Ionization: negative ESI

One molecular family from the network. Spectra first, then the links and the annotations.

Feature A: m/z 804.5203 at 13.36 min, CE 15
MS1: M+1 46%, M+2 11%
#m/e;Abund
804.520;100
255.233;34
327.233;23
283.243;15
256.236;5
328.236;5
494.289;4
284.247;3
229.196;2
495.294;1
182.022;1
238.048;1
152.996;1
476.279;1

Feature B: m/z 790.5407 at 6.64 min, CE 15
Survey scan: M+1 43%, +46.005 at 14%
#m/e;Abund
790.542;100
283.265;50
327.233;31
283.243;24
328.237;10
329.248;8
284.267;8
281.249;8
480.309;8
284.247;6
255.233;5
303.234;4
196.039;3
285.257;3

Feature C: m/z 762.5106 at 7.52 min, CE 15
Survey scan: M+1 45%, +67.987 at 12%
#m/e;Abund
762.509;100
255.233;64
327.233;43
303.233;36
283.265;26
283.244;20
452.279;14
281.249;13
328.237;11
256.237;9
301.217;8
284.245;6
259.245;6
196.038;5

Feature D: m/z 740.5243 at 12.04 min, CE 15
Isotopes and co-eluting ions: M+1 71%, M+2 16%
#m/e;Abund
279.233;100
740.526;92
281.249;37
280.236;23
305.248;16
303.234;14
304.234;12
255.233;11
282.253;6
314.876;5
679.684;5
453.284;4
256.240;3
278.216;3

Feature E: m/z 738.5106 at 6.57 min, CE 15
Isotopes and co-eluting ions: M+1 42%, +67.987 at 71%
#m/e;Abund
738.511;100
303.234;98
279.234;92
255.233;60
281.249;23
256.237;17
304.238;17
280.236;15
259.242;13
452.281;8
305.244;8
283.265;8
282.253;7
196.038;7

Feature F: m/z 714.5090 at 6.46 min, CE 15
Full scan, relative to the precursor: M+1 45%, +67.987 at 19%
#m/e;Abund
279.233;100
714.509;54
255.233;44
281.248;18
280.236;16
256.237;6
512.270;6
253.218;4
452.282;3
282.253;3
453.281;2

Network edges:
C - E: 24.000 (+C2)
E - F: 24.002 (+C2)
D - E: 2.014 (+H2)
B - C: 28.030 (+C2H4)
A - C: 42.010 (+C2H2O)

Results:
E: Main product ions: 452.281 C21H43NO7P-, 303.234 C20H31O2-, 283.265 C18H35O2-, 281.249 C18H33O2-, 279.234 C18H31O2-, 255.233 C16H31O2-. phosphatidylethanolamine; PE 36:4; C41H74NO8P; [M-H]-.
C: Level 3: PE 16:0_22:6 | C43H74NO8P | [M-H]-. Chain lengths come from the fragments; sn-positions and double-bond positions are open.
F: [M-H]- of PE 16:0_18:2, C39H74NO8P (rule-based lipid annotation).
D: Peaks explained: 305.248 C20H33O2-, 281.249 C18H33O2-, 279.233 C18H31O2-. Ion C41H75NO8P-, likely [M-H]- of C41H76NO8P; structure open. Class: Glycerophospholipids. Confidence 0.92.
B: [M-H]- of PE 18:0_22:6, C45H78NO8P (rule-based lipid annotation).
A: Level 3: related to PE 38:6, with +C2H2O (+42.0106 Da). Formula C45H76NO9P, [M-H]-. The link is tentative.
